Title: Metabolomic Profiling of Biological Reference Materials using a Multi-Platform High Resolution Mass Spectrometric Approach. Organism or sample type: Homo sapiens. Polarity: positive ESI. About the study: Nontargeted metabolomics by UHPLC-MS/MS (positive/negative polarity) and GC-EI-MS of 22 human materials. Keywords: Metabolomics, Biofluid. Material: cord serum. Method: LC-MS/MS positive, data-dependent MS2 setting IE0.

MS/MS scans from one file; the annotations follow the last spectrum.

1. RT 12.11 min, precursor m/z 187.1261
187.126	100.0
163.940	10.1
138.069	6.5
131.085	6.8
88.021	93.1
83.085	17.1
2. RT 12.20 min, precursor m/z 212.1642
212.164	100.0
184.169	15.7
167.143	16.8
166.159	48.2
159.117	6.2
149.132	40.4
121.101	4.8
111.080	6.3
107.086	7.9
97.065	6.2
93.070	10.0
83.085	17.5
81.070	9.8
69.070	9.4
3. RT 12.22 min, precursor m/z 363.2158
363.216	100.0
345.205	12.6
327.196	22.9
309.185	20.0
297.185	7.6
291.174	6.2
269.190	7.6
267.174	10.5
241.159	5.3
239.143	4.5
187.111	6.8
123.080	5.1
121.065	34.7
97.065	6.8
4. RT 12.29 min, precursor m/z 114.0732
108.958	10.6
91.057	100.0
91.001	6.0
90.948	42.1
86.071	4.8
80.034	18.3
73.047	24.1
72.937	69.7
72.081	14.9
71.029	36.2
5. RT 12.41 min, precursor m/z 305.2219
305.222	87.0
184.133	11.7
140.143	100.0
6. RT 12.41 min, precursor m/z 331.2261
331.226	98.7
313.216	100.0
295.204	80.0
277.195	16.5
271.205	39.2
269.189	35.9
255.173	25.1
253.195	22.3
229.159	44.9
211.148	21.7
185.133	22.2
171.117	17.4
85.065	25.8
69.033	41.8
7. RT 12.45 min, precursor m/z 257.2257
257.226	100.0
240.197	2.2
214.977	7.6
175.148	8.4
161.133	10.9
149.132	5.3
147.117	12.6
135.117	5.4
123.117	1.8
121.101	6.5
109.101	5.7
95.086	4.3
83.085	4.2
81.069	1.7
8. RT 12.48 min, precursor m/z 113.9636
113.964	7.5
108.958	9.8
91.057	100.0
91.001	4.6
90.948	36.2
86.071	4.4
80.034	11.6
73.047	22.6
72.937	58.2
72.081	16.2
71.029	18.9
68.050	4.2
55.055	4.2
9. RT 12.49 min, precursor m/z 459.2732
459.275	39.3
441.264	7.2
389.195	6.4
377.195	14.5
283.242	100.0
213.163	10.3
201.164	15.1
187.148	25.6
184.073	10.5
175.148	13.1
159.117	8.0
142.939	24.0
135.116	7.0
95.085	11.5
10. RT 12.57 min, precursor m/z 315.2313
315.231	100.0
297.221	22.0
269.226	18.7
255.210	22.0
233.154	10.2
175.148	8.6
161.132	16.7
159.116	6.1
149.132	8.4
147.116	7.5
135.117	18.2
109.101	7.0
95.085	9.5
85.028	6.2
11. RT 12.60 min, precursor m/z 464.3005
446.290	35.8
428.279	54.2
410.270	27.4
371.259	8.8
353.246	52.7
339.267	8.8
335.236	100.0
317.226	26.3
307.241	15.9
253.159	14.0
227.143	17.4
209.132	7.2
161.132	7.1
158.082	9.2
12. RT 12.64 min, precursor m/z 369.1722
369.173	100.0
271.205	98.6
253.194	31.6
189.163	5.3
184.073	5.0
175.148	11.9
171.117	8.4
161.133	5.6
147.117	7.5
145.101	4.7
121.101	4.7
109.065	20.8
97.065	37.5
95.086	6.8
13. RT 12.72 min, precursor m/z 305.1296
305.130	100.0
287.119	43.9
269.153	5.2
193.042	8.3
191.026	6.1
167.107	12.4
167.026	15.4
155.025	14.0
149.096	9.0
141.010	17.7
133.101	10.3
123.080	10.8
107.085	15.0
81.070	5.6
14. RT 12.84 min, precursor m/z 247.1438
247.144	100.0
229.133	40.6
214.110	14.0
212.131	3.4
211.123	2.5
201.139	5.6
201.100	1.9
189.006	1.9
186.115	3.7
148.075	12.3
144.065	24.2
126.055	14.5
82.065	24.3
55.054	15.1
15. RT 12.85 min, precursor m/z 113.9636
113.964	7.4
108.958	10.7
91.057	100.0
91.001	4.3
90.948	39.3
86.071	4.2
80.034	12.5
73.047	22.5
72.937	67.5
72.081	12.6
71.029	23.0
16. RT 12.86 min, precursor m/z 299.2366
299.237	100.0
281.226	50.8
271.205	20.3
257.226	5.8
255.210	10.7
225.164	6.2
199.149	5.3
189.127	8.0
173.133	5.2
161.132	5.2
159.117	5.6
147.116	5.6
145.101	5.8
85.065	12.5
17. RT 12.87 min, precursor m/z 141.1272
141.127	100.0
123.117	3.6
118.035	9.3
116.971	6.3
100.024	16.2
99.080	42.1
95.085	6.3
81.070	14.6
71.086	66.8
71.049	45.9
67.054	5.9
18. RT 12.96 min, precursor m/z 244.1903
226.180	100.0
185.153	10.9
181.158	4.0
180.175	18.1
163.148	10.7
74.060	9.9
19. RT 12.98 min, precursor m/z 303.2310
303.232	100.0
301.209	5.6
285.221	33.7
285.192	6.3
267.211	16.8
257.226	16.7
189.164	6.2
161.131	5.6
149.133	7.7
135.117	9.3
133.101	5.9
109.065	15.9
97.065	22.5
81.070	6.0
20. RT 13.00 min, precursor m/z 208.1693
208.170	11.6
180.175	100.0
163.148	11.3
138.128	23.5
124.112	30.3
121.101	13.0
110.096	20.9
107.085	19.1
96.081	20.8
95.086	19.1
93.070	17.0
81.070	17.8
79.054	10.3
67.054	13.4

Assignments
1 (187.1261): Ion C9H19N2S+, likely [M+H]+ of C9H18N2S; structure open. Estimated probability 0.93.
Candidates for C9H18N2S [M+H]+, with the chance of each: 3-cyclohexyl-1,1-dimethylthiourea, CN(C)C(=S)NC1CCCCC1, p=8%; 3-butyl-2,3,6,7-tetrahydro-1,4-thiazepin-5-amine, CCCCC1CSCCC(N)=N1, p=5%; CSCC(N)=NC1CCCCC1 (in silico), p=3%; something else, p=84%
Annotated peaks: m/z 83.085 C6H11+; m/z 88.021 C3H6NS+; m/z 187.126 C9H19N2S+ (precursor)
2 (212.1642): Ion formula C12H22NO2+; adduct and structure open.
Candidates, with the chance of each: azacyclotridecane-2,13-dione, O=C1CCCCCCCCCCC(=O)N1 as [M+H]+, p=16%; 12-amino-12-oxododecanoic acid, NC(=O)CCCCCCCCCCC(=O)O as [M+H-H2O]+ (in silico), p=9%; something else, p=75%
Annotated peaks: m/z 69.070 C5H9+; m/z 81.070 C6H9+; m/z 83.085 C6H11+; m/z 93.070 C7H9+; m/z 97.065 C6H9O+; m/z 107.086 C8H11+; m/z 111.080 C7H11O+; m/z 121.101 C9H13+; m/z 149.132 C11H17+; m/z 159.117 C12H15+; m/z 166.159 C11H20N+; m/z 167.143 C11H19O+; m/z 184.169 C11H22NO+; m/z 212.164 C12H22NO2+ (precursor)
3 (363.2158): [M+H]+ of Hydrocortisone (C21H30O5); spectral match. CC12CCC(=O)C=C1CCC1C2C(O)CC2(C)C1CCC2(O)C(=O)CO. (Lipids and lipid-like molecules > Steroids and steroid derivatives).
Annotated peaks: m/z 97.065 C6H9O+; m/z 121.065 C8H9O+; m/z 123.080 C8H11O+; m/z 187.111 C13H15O+; m/z 241.159 C17H21O+; m/z 267.174 C19H23O+; m/z 269.190 C19H25O+; m/z 291.174 C21H23O+; m/z 297.185 C20H25O2+; m/z 309.185 C21H25O2+; m/z 327.196 C21H27O3+; m/z 345.205 C21H29O4+; m/z 363.216 C21H31O5+ (precursor)
4 (114.0732): No confident match or formula.
5 (305.2219): Ion C18H29N2O2+, likely [M+H]+ of C18H28N2O2; structure open. Likely class: Carboxylic acids and derivatives.
Candidates for C18H28N2O2 [M+H]+, with the chance of each: CCCCN1CCCCC1C(=O)Nc1c(C)cc(O)cc1C, p=22%; CCCC[N+]1([O-])CCCCC1C(=O)Nc1c(C)cccc1C, p=3%; something else, p=75%
Annotated peaks: m/z 140.143 C9H18N+; m/z 184.133 C10H18NO2+; m/z 305.222 C18H29N2O2+ (precursor)
6 (331.2261): Ion formula C21H31O3+; adduct and structure open. Likely class: Steroids and steroid derivatives.
Candidates for C21H30O3 [M+H]+, with the chance of each: 6beta-hydroxyprogesterone, CC(=O)C1CCC2C3CC(O)C4=CC(=O)CCC4(C)C3CCC12C, p=12%; CC(=O)C1CCC2C3CCC4(O)CC(=O)CCC4(C)C3=CCC12C, p=6%; something else, p=82%
Annotated peaks: m/z 69.033 C4H5O+; m/z 85.065 C5H9O+; m/z 171.117 C13H15+; m/z 185.133 C14H17+; m/z 211.148 C16H19+; m/z 229.159 C16H21O+; m/z 253.195 C19H25+; m/z 269.189 C19H25O+; m/z 271.205 C19H27O+; m/z 277.195 C21H25+; m/z 295.204 C21H27O+; m/z 313.216 C21H29O2+; m/z 331.226 C21H31O3+ (precursor)
7 (257.2257): Ion formula C19H29+; adduct and structure open. Estimated probability 1.00.
Annotated peaks: m/z 81.069 C6H9+; m/z 83.085 C6H11+; m/z 95.086 C7H11+; m/z 109.101 C8H13+; m/z 121.101 C9H13+; m/z 123.117 C9H15+; m/z 135.117 C10H15+; m/z 147.117 C11H15+; m/z 149.132 C11H17+; m/z 161.133 C12H17+; m/z 175.148 C13H19+; m/z 257.226 C19H29+ (precursor)
8 (113.9636): Unknown.
9 (459.2732): Best ion formula, uncertain: C27H39O6+. Likely class: Steroids and steroid derivatives.
Annotated peaks: m/z 95.085 C7H11+; m/z 135.116 C10H15+; m/z 159.117 C12H15+; m/z 175.148 C13H19+; m/z 184.073 C9H12O4+•; m/z 187.148 C14H19+; m/z 201.164 C15H21+; m/z 213.163 C16H21+; m/z 283.242 C21H31+; m/z 377.195 C21H29O6+; m/z 389.195 C22H29O6+; m/z 441.264 C27H37O5+; m/z 459.275 C27H39O6+ (precursor)
10 (315.2313): Ion formula C21H31O2+; adduct and structure open. Estimated probability 1.00.
Annotated peaks: m/z 85.028 C4H5O2+; m/z 95.085 C7H11+; m/z 109.101 C8H13+; m/z 135.117 C10H15+; m/z 147.116 C11H15+; m/z 149.132 C11H17+; m/z 159.116 C12H15+; m/z 161.132 C12H17+; m/z 175.148 C13H19+; m/z 233.154 C15H21O2+; m/z 255.210 C19H27+; m/z 269.226 C20H29+; m/z 297.221 C21H29O+; m/z 315.231 C21H31O2+ (precursor)
11 (464.3005): Ion formula C26H42NO6+; adduct and structure open. Likely class: Steroids and steroid derivatives. Estimated probability 1.00.
Annotated peaks: m/z 158.082 C7H12NO3+; m/z 161.132 C12H17+; m/z 209.132 C16H17+; m/z 227.143 C16H19O+; m/z 253.159 C18H21O+; m/z 307.241 C23H31+; m/z 317.226 C24H29+; m/z 335.236 C24H31O+; m/z 339.267 C24H35O+; m/z 353.246 C24H33O2+; m/z 371.259 C24H35O3+; m/z 410.270 C26H36NO3+; m/z 428.279 C26H38NO4+; m/z 446.290 C26H40NO5+
12 (369.1722): Formula C19H28O5S, ion [M+H]+. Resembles testosterone sulfate (CC12CCC(=O)C=C1CCC1C2CCC2(C)C(OS(=O)(=O)O)CCC12) but not peak for peak; possibly an isomer. Class: Lipids and lipid-like molecules / Steroids and steroid derivatives.
Annotated peaks: m/z 95.086 C7H11+; m/z 97.065 C6H9O+; m/z 109.065 C7H9O+; m/z 121.101 C9H13+; m/z 145.101 C11H13+; m/z 147.117 C11H15+; m/z 161.133 C12H17+; m/z 171.117 C13H15+; m/z 175.148 C13H19+; m/z 189.163 C14H21+; m/z 271.205 C19H27O+; m/z 369.173 C19H29O5S+ (precursor)
13 (305.1296): Ion C18H22ClO2+, likely [M+H]+ of C18H21ClO2; structure open. Likely class: Steroids and steroid derivatives. Estimated probability 0.91.
Candidates for C18H21ClO2 [M+H]+, with the chance of each: CC12CCC3C4C=CC(=O)C(Cl)=C4CCC3C1CCC2=O (in silico), p=7%; CC12CCC3C4C=C(Cl)C(=O)C=C4CCC3C1CCC2=O (in silico), p=6%; something else, p=87%
Annotated peaks: m/z 81.070 C6H9+; m/z 107.085 C8H11+; m/z 123.080 C8H11O+; m/z 133.101 C10H13+; m/z 141.010 C7H6ClO+; m/z 149.096 C10H13O+; m/z 155.025 C8H8ClO+; m/z 167.026 C9H8ClO+; m/z 167.107 C10H15O2+; m/z 191.026 C11H8ClO+; m/z 193.042 C11H10ClO+; m/z 269.153 C18H21O2+; m/z 287.119 C18H20ClO+; m/z 305.130 C18H22ClO2+ (precursor)
14 (247.1438): Ion formula C14H19N2O2+; adduct and structure open. Likely class: Benzene and substituted derivatives. Estimated probability 0.98.
Annotated peaks: m/z 55.054 C4H7+; m/z 82.065 C5H8N+; m/z 126.055 C6H8NO2+; m/z 148.075 C9H10NO+; m/z 201.139 C13H17N2+; m/z 211.123 C14H15N2+; m/z 214.110 C13H14N2O+•; m/z 229.133 C14H17N2O+; m/z 247.144 C14H19N2O2+ (precursor)
15 (113.9636): Unknown.
16 (299.2366): Ion formula C21H31O+; adduct and structure open. Estimated probability 1.00.
Annotated peaks: m/z 85.065 C5H9O+; m/z 145.101 C11H13+; m/z 147.116 C11H15+; m/z 159.117 C12H15+; m/z 161.132 C12H17+; m/z 173.133 C13H17+; m/z 189.127 C13H17O+; m/z 199.149 C15H19+; m/z 225.164 C17H21+; m/z 255.210 C19H27+; m/z 257.226 C19H29+; m/z 271.205 C19H27O+; m/z 281.226 C21H29+; m/z 299.237 C21H31O+ (precursor)
17 (141.1272): Ion formula C9H17O+; adduct and structure open. Estimated probability 1.00.
Annotated peaks: m/z 67.054 C5H7+; m/z 71.049 C4H7O+; m/z 71.086 C5H11+; m/z 81.070 C6H9+; m/z 95.085 C7H11+; m/z 99.080 C6H11O+; m/z 123.117 C9H15+; m/z 141.127 C9H17O+ (precursor)
18 (244.1903): Ion C13H26NO3+, likely [M+H]+ of C13H25NO3; structure open.
Candidates for C13H25NO3 [M+H]+, with the chance of each: 13-amino-13-oxotridecanoic acid, NC(=O)CCCCCCCCCCCC(=O)O (in silico), p=8%; N-Undecanoylglycine, CCCCCCCCCCC(=O)NCC(=O)O, p=5%; NCCCC(=O)CCCCCCCCC(=O)O (in silico), p=4%; something else, p=83%
Annotated peaks: m/z 74.060 C3H8NO+; m/z 163.148 C12H19+; m/z 180.175 C12H22N+; m/z 181.158 C12H21O+; m/z 185.153 C11H21O2+; m/z 226.180 C13H24NO2+
19 (303.2310): Ion formula C20H31O2+; adduct and structure open. Likely class: Steroids and steroid derivatives.
Annotated peaks: m/z 81.070 C6H9+; m/z 97.065 C6H9O+; m/z 109.065 C7H9O+; m/z 133.101 C10H13+; m/z 135.117 C10H15+; m/z 149.133 C11H17+; m/z 161.131 C12H17+; m/z 189.164 C14H21+; m/z 257.226 C19H29+; m/z 267.211 C20H27+; m/z 285.221 C20H29O+; m/z 303.232 C20H31O2+ (precursor)
20 (208.1693): Ion formula C13H22NO+; adduct and structure open.
Annotated peaks: m/z 67.054 C5H7+; m/z 79.054 C6H7+; m/z 81.070 C6H9+; m/z 93.070 C7H9+; m/z 95.086 C7H11+; m/z 96.081 C6H10N+; m/z 107.085 C8H11+; m/z 110.096 C7H12N+; m/z 121.101 C9H13+; m/z 124.112 C8H14N+; m/z 138.128 C9H16N+; m/z 163.148 C12H19+; m/z 180.175 C12H22N+; m/z 208.170 C13H22NO+ (precursor)
